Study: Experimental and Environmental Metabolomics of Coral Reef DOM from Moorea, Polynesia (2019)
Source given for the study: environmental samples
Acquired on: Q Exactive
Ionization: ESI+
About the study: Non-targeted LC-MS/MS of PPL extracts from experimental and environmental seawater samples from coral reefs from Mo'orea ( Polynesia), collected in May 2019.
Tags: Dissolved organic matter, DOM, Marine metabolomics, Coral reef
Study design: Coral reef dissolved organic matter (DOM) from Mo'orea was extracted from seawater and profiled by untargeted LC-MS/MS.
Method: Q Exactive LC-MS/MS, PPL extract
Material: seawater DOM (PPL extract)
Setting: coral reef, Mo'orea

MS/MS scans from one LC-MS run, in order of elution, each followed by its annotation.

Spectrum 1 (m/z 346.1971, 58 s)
{"peaks": {"84.0446": 18, "112.0393": [36, "C5H6NO2+"], "140.0706": [185, "C7H10NO2+"], "154.0864": [38, "C8H12NO2+"], "158.0813": [822, "C7H12NO3+"], "172.0969": [72, "C8H14NO3+"], "229.1548": [45, "C11H21N2O3+"], "246.1813": [62, "C11H24N3O3+"], "293.1034": 21, "311.0781": 28, "311.1138": 22, "328.1872": [89, "C15H26N3O5+"], "329.1720": 26, "346.1992": [999, "C15H28N3O6+ (precursor)"]}}
What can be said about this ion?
Ion C15H28N3O6+, likely [M+H]+ of C15H27N3O6; structure open.
Candidates for C15H27N3O6 [M+H]+, with the chance of each: O=C(O)CCC(=O)NCCCCNCCCNC(=O)CCC(=O)O (in silico) (0.22) | something else (0.78)

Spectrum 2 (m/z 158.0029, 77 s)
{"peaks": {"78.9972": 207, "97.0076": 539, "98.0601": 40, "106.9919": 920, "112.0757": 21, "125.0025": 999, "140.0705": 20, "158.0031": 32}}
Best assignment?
No confident match or formula.

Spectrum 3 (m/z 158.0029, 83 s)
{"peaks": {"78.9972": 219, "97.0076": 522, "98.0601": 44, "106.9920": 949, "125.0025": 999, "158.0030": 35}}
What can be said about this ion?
Not annotated.

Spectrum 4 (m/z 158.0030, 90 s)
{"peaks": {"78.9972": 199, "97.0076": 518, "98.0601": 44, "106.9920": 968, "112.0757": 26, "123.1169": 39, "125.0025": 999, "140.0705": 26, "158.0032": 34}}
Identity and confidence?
No annotation.

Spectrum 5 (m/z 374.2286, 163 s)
{"peaks": {"115.0390": [196, "C5H7O3+"], "140.0706": [241, "C7H10NO2+"], "154.0863": [49, "C8H12NO2+"], "172.0968": [999, "C8H14NO3+"], "186.1126": [64, "C9H16NO3+"], "275.0921": 62, "293.1028": 86, "311.1135": 50, "321.0981": 99, "321.1341": 45, "339.1089": 130, "342.2027": [59, "C16H28N3O5+"], "357.1199": 68, "374.2303": [884, "C17H32N3O6+ (precursor)"]}}
What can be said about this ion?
Ion C17H32N3O6+, likely [M+H]+ of C17H31N3O6; structure open. Class: Carboxylic acids and derivatives.

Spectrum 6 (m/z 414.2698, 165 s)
{"peaks": {"114.0914": [276, "C6H12NO+"], "132.1020": [66, "C6H14NO2+"], "176.1282": [347, "C8H18NO3+"], "220.1545": [78, "C10H22NO4+"], "264.1807": [47, "C12H26NO5+"], "308.2069": [97, "C14H30NO6+"], "333.0971": 51, "351.1096": 36, "361.0923": 42, "361.1289": 48, "379.1035": 79, "379.1413": 47, "397.1091": 52, "414.2702": [999, "C18H40NO9+ (precursor)"]}}
Annotation?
Ion C18H40NO9+, likely [M+H]+ of C18H39NO9; structure open.

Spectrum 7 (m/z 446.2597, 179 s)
{"peaks": {"81.0337": [284, "C5H5O+"], "83.0493": [346, "C5H7O+"], "87.0442": [558, "C4H7O2+"], "89.0598": [999, "C4H9O2+"], "99.0442": [391, "C5H7O2+"], "111.0441": [932, "C6H7O2+"], "113.0597": [292, "C6H9O2+"], "133.0860": [649, "C6H13O3+"], "155.0704": [683, "C8H11O3+"], "199.0964": [270, "C10H15O4+"], "365.1248": 248, "393.1172": 333, "411.1310": 323, "429.2331": [459, "C18H37O11+"]}}
What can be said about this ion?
Ion C18H40NO11+, likely [M+NH4]+ of C18H36O11; structure open. Class: Organooxygen compounds.

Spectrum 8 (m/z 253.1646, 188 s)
{"peaks": {"87.0442": [64, "C4H7O2+"], "89.0598": [999, "C4H9O2+"], "103.0753": [41, "C5H11O2+"], "119.0856": 30, "124.0757": 35, "133.0860": [252, "C6H13O3+"], "147.0806": 32, "151.0966": 35, "161.0961": 36, "177.1124": [70, "C8H17O4+"], "208.0972": 31, "235.1087": 47, "235.1452": 44, "236.0917": 32}}
Annotation?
Ion C11H25O6+, likely [M+H]+ of C11H24O6; structure open. Class: Organooxygen compounds.

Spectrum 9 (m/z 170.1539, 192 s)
{"peaks": {"81.0701": 19, "83.0857": [22, "C6H11+"], "93.0699": [49, "C7H9+"], "95.0855": [175, "C7H11+"], "97.0648": 19, "107.0855": [149, "C8H11+"], "109.1012": [450, "C8H13+"], "110.0603": 18, "125.1325": [24, "C9H17+"], "135.1168": [276, "C10H15+"], "152.1074": 35, "152.1435": [347, "C10H18N+"], "153.1274": [481, "C10H17O+"], "170.1540": [999, "C10H20NO+ (precursor)"]}}
What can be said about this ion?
Composition C10H20NO+; not identified further.

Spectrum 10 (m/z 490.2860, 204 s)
{"peaks": {"81.0337": [126, "C5H5O+"], "83.0494": [201, "C5H7O+"], "87.0442": [468, "C4H7O2+"], "89.0598": [999, "C4H9O2+"], "95.0492": [187, "C6H7O+"], "99.0442": [197, "C5H7O2+"], "111.0442": [696, "C6H7O2+"], "113.0598": [148, "C6H9O2+"], "129.0547": [136, "C6H9O3+"], "133.0860": [693, "C6H13O3+"], "155.0704": [376, "C8H11O3+"], "195.1228": [177, "C8H19O5+"], "199.0961": [183, "C10H15O4+"], "473.2596": [330, "C20H41O12+"]}}
Annotation?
Ion C20H44NO12+, likely [M+NH4]+ of C20H40O12; structure open. Class: Organooxygen compounds.

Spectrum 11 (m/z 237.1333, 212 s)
{"peaks": {"89.0598": [89, "C4H9O2+"], "95.0492": 29, "99.0441": 27, "103.0391": [999, "C4H7O3+"], "117.0547": [663, "C5H9O3+"], "131.0705": 26, "133.0859": 20, "155.0703": [43, "C8H11O3+"], "161.0812": [44, "C7H13O4+"], "177.0902": 21, "191.1050": 23, "192.1019": 24, "219.1512": 25}}
Identity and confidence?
Ion C10H21O6+, likely [M+H]+ of C10H20O6; structure open.

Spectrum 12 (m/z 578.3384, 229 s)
{"peaks": {"81.0337": [111, "C5H5O+"], "83.0493": [133, "C5H7O+"], "87.0442": [359, "C4H7O2+"], "89.0598": [999, "C4H9O2+"], "95.0492": [165, "C6H7O+"], "99.0442": [166, "C5H7O2+"], "111.0442": [546, "C6H7O2+"], "113.0598": [112, "C6H9O2+"], "133.0860": [682, "C6H13O3+"], "155.0704": [301, "C8H11O3+"], "177.1123": [133, "C8H17O4+"], "199.0966": [156, "C10H15O4+"], "243.1227": [113, "C12H19O5+"], "561.3125": [165, "C24H49O14+"]}}
Which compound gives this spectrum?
Ion C24H52NO14+, likely [M+NH4]+ of C24H48O14; structure open. Class: Organooxygen compounds.

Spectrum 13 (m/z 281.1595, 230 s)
{"peaks": {"87.0442": [89, "C4H7O2+"], "89.0598": [65, "C4H9O2+"], "99.0442": [45, "C5H7O2+"], "103.0390": [999, "C4H7O3+"], "107.0704": [45, "C4H11O3+"], "117.0547": [52, "C5H9O3+"], "119.0704": 32, "124.0758": 43, "147.0653": [128, "C6H11O4+"], "161.0963": 26, "218.1172": 26, "236.1283": 43, "263.1395": 47, "264.1228": 49}}
Identity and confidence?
Ion C12H25O7+, likely [M+H]+ of C12H24O7; structure open. Class: Carboxylic acids and derivatives.

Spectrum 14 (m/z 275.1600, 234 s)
{"peaks": {"84.0446": [251, "C4H6NO+"], "86.0966": [999, "C5H12N+"], "130.0500": [93, "C5H8NO3+"], "146.1176": [854, "C7H16NO2+"], "169.0859": [31, "C9H13O3+"], "184.1333": [46, "C10H18NO2+"], "198.1125": [58, "C10H16NO3+"], "212.1277": [69, "C11H18NO3+"], "214.1228": 114, "215.1065": 42, "257.1292": 122, "258.1116": 111, "258.1342": [122, "C12H20NO5+"], "275.1621": [46, "C12H23N2O5+ (precursor)"]}}
Which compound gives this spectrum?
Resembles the [M+H]+ spectrum of gamma-Glutamylleucine (CC(C)CC(NC(=O)CCC(N)C(=O)O)C(=O)O, m/z 261.1445); the precursor differs by +CH2. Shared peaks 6, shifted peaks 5. That gives C12H22N2O5 ([M+H]+). Suggests one more CH2 (methylated form or homolog). The link is tentative.

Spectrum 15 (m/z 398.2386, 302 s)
{"peaks": {"89.0598": [102, "C4H9O2+"], "99.0441": [999, "C5H7O2+"], "133.0860": [71, "C6H13O3+"], "271.1333": 54, "289.1440": 45, "299.1284": 62, "303.1235": 41, "317.1392": 119, "335.1498": 84, "345.1340": 109, "345.1709": 53, "363.1447": 196, "363.1821": 45, "381.1555": 136}}
What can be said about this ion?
Ion C17H36NO9+, likely [M+NH4]+ of C17H32O9; structure open.
Candidates for C17H32O9 [M+NH4]+, with the chance of each: C=CC(=O)OCCOCCOCCOCCOCCOCCOCCO (0.44) | something else (0.56)

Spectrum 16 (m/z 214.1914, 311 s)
{"peaks": {"81.0702": [10, "C6H9+"], "85.0762": [60, "C4H9N2+"], "95.0855": [12, "C7H11+"], "112.0869": [12, "C5H10N3+"], "152.1434": [15, "C10H18N+"], "154.1592": [129, "C10H20N+"], "155.1432": [15, "C10H19O+"], "167.1544": [26, "C10H19N2+"], "179.1071": 12, "179.1543": [22, "C11H19N2+"], "186.0908": 9, "196.1810": [105, "C11H22N3+"], "197.1167": 11, "214.1915": [999, "C11H24N3O+ (precursor)"]}}
Annotation?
Ion C11H24N3O+, likely [M+H]+ of C11H23N3O; structure open.

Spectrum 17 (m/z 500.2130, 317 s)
{"peaks": {"95.0492": [410, "C6H7O+"], "99.0442": [333, "C5H7O2+"], "109.0649": [406, "C7H9O+"], "299.1282": 333, "327.1226": 353, "341.1388": [445, "C20H21O5+"], "355.1552": [377, "C21H23O5+"], "359.1496": [340, "C20H23O6+"], "387.1438": [556, "C21H23O7+"], "401.1577": 669, "419.1770": 651, "429.1477": 448, "447.1638": [999, "C23H27O9+"], "465.1806": 837}}
Best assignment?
Composition C23H34NO11+; not identified further.

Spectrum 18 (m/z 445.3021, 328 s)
{"peaks": {"86.0966": [999, "C5H12N+"], "89.0599": 52, "101.0710": [83, "C4H9N2O+"], "109.0649": 36, "117.0547": [109, "C5H9O3+"], "128.1070": [52, "C7H14NO+"], "132.1020": 38, "173.1287": [834, "C8H17N2O2+"], "199.1808": [45, "C11H23N2O+"], "201.1236": [412, "C9H17N2O3+"], "245.1862": [653, "C12H25N2O3+"], "314.2079": [80, "C15H28N3O4+"], "392.1344": 42, "410.1467": 62}}
Which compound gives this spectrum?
Ion C21H41N4O6+, likely [M+H]+ of C21H40N4O6; structure open.

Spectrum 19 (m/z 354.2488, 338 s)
{"peaks": {"83.0857": 20, "87.0442": [999, "C4H7O2+"], "131.0703": [231, "C6H11O3+"], "195.1227": 25, "219.1228": 408, "237.1333": [106, "C10H21O6+"], "319.1543": 28, "337.1649": 26, "337.2223": 26}}
What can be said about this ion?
Ion C16H36NO7+, likely [M+NH4]+ of C16H32O7; structure open.

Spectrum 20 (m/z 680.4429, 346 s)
{"peaks": {"81.0701": [81, "C6H9+"], "87.0442": [158, "C4H7O2+"], "89.0598": [999, "C4H9O2+"], "99.0805": [171, "C6H11O+"], "113.0962": [46, "C7H13O+"], "131.0704": [43, "C6H11O3+"], "133.0860": [787, "C6H13O3+"], "143.1068": [85, "C8H15O2+"], "177.1122": [164, "C8H17O4+"], "187.1329": [42, "C10H19O3+"], "195.1226": 32, "231.1593": [53, "C12H23O4+"], "239.1490": 32, "663.4160": 26}}
Best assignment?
Ion C30H66NO15+, likely [M+NH4]+ of C30H62O15; structure open. Class: Organooxygen compounds.
Candidates for C30H62O15 [M+NH4]+, with the chance of each: CCC(COCCOCCOCCOCCO)(COCCOCCOCCOCCO)COCCOCCOCCOCCO (in silico) (0.10) | OCCOCCOCCOCCOCCOCCOCCCCOCCOCCOCCOCCOCCOCCOCCO (0.04) | something else (0.86)

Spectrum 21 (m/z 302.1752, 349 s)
{"peaks": {"107.0492": [86, "C7H7O+"], "135.0804": [999, "C9H11O+"], "139.0753": 36, "165.0911": [65, "C10H13O2+"], "175.1482": [41, "C13H19+"], "203.1432": [79, "C14H19O+"], "211.0965": 37, "221.1537": [159, "C14H21O2+"], "231.1381": [44, "C15H19O2+"], "249.1487": [107, "C15H21O3+"], "267.1369": 78, "267.1597": 181, "285.1698": 38, "302.1753": [524, "C18H24NO3+ (precursor)"]}}
Annotation?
Composition C18H24NO3+; not identified further.

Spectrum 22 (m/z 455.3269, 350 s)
{"peaks": {"81.0701": [110, "C6H9+"], "95.0856": [104, "C7H11+"], "135.0806": [61, "C9H11O+"], "137.1326": [160, "C10H17+"], "154.1592": [999, "C10H20N+"], "302.1751": 32, "420.1745": 22, "438.3008": [262, "C28H40NO3+"], "455.3273": [649, "C28H43N2O3+ (precursor)"]}}
Which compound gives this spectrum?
Composition C28H43N2O3+; not identified further.

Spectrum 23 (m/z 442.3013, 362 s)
{"peaks": {"87.0442": [999, "C4H7O2+"], "89.0598": [95, "C4H9O2+"], "95.0492": 39, "113.0597": [78, "C6H9O2+"], "117.0911": [44, "C6H13O2+"], "131.0703": [353, "C6H11O3+"], "133.0860": [57, "C6H13O3+"], "175.0968": [67, "C8H15O4+"], "201.1117": 32, "219.1228": [218, "C10H19O5+"], "307.1753": 166, "361.1649": 26, "389.1591": 29, "407.1700": 41}}
Which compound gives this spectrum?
Ion C20H44NO9+, likely [M+NH4]+ of C20H40O9; structure open.

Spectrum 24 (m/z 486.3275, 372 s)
{"peaks": {"87.0442": [999, "C4H7O2+"], "89.0598": [177, "C4H9O2+"], "95.0492": [53, "C6H7O+"], "113.0597": [130, "C6H9O2+"], "117.0546": [41, "C5H9O3+"], "117.0910": 32, "131.0704": [171, "C6H11O3+"], "133.0860": [155, "C6H13O3+"], "157.0862": [50, "C8H13O3+"], "175.0967": [166, "C8H15O4+"], "177.1123": 30, "219.1218": 33, "263.1491": 38, "351.2014": 172}}
What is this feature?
Ion C22H48NO10+, likely [M+NH4]+ of C22H44O10; structure open.

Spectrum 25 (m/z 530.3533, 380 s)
{"peaks": {"87.0442": [999, "C4H7O2+"], "89.0598": [252, "C4H9O2+"], "95.0493": [69, "C6H7O+"], "99.0441": [67, "C5H7O2+"], "113.0598": [179, "C6H9O2+"], "117.0547": [116, "C5H9O3+"], "117.0911": 38, "131.0704": [190, "C6H11O3+"], "133.0860": [155, "C6H13O3+"], "157.0861": [50, "C8H13O3+"], "175.0965": [65, "C8H15O4+"], "177.1126": [50, "C8H17O4+"], "219.1225": [98, "C10H19O5+"], "395.2268": 134}}
What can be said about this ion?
Ion C24H52NO11+, likely [M+NH4]+ of C24H48O11; structure open.

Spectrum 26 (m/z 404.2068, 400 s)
{"peaks": {"102.0550": [668, "C4H8NO2+"], "107.0492": [51, "C7H7O+"], "135.0805": [999, "C9H11O+"], "173.0960": 27, "209.1172": [574, "C12H17O3+"], "236.1282": [68, "C13H18NO3+"], "244.2278": 29, "309.1340": 22, "386.2017": 22, "387.1837": 22, "404.2126": 33}}
What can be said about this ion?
Ion C22H30NO6+, likely [M+H]+ of C22H29NO6; structure open.

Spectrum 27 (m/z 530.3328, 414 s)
{"peaks": {"87.0442": [30, "C4H7O2+"], "89.0598": [32, "C4H9O2+"], "100.1121": [57, "C6H14N+"], "101.0598": [706, "C5H9O2+"], "117.0547": [211, "C5H9O3+"], "131.0703": [31, "C6H11O3+"], "133.0861": 20, "137.0598": [69, "C8H9O2+"], "144.1019": [51, "C7H14NO2+"], "145.0862": [29, "C7H13O3+"], "162.1125": 26, "236.1495": [123, "C10H22NO5+"], "512.3222": [225, "C27H46NO8+"], "530.3325": [999, "C27H48NO9+ (precursor)"]}}
What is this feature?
Ion C27H48NO9+, likely [M+H]+ of C27H47NO9; structure open.

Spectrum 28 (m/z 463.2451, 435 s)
{"peaks": {"89.0599": 32, "95.0854": 24, "100.0393": [44, "C4H6NO2+"], "100.0758": 36, "107.0491": 35, "135.0805": [609, "C9H11O+"], "144.0656": [387, "C6H10NO3+"], "145.1013": 35, "161.0963": [42, "C11H13O+"], "173.0963": [106, "C12H13O+"], "191.1064": 39, "209.1173": [999, "C12H17O3+"], "278.1390": [893, "C15H20NO4+"], "446.2208": 65}}
What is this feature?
Ion C24H35N2O7+, likely [M+NH4]+ of C24H31NO7; structure open. Class: Benzene and substituted derivatives.

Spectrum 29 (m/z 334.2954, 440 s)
{"peaks": {"88.0758": [36, "C4H10NO+"], "102.0915": [22, "C5H12NO+"], "132.1020": [41, "C6H14NO2+"], "146.1177": [49, "C7H16NO2+"], "184.2065": 15, "228.2325": [236, "C14H30NO+"], "272.2587": [415, "C16H34NO2+"], "299.1643": 15, "316.1582": 16, "316.1945": 13, "316.2855": [19, "C18H38NO3+"], "317.1385": 16, "317.1752": 22, "334.2957": [999, "C18H40NO4+ (precursor)"]}}
Identity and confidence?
Composition C18H40NO4+; not identified further.

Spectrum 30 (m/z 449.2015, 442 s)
{"peaks": {"87.0442": [999, "C4H7O2+"], "93.0700": [409, "C7H9+"], "95.0857": [361, "C7H11+"], "99.0441": [644, "C5H7O2+"], "107.0855": [463, "C8H11+"], "109.0650": [365, "C7H9O+"], "119.0857": [375, "C9H11+"], "133.1015": [354, "C10H13+"], "135.0805": [378, "C9H11O+"], "155.0705": [966, "C8H11O3+"], "173.0808": [371, "C8H13O4+"], "173.0962": [370, "C12H13O+"], "234.1126": 403, "431.2041": 400}}
Which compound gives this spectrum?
Composition C20H33O11+; not identified further. Class: Carboxylic acids and derivatives.

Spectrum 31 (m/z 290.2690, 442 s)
{"peaks": {"121.0650": 22, "181.0862": 31, "184.2061": [999, "C12H26N+"], "205.1220": 23, "209.0809": 33, "241.1072": 38, "241.1434": 20, "290.2700": [759, "C16H36NO3+ (precursor)"]}}
What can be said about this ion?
Ion C16H36NO3+, likely [M+H]+ of C16H35NO3; structure open.
Candidates for C16H35NO3 [M+H]+, with the chance of each: 2-[2-[2-(decylamino)ethoxy]ethoxy]ethanol, CCCCCCCCCCNCCOCCOCCO (0.39) | something else (0.61)

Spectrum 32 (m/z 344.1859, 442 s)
{"peaks": {"107.0492": [77, "C7H7O+"], "116.0707": [892, "C5H10NO2+"], "135.0805": [999, "C9H11O+"], "176.1067": [42, "C11H14NO+"], "236.1650": 40, "249.1482": 37, "263.1645": 40, "277.1436": 39, "291.1591": [55, "C17H23O4+"], "291.1953": 59, "309.1697": 67, "326.1756": [113, "C20H24NO3+"], "327.1805": 36, "344.1864": [85, "C20H26NO4+ (precursor)"]}}
What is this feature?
Composition C20H26NO4+; not identified further. Class: Benzene and substituted derivatives.

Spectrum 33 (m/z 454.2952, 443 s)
{"peaks": {"83.0493": [143, "C5H7O+"], "93.0699": [99, "C7H9+"], "95.0856": [82, "C7H11+"], "107.0856": [153, "C8H11+"], "109.1013": [73, "C8H13+"], "135.0805": [575, "C9H11O+"], "135.1168": [287, "C10H15+"], "153.1275": [515, "C10H17O+"], "166.1591": [115, "C11H20N+"], "267.1383": [93, "C18H19O2+"], "302.1754": [619, "C18H24NO3+"], "380.2224": [186, "C24H30NO3+"], "436.2849": [999, "C28H38NO3+"], "454.2958": [885, "C28H40NO4+ (precursor)"]}}
Identity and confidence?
Composition C28H40NO4+; not identified further.
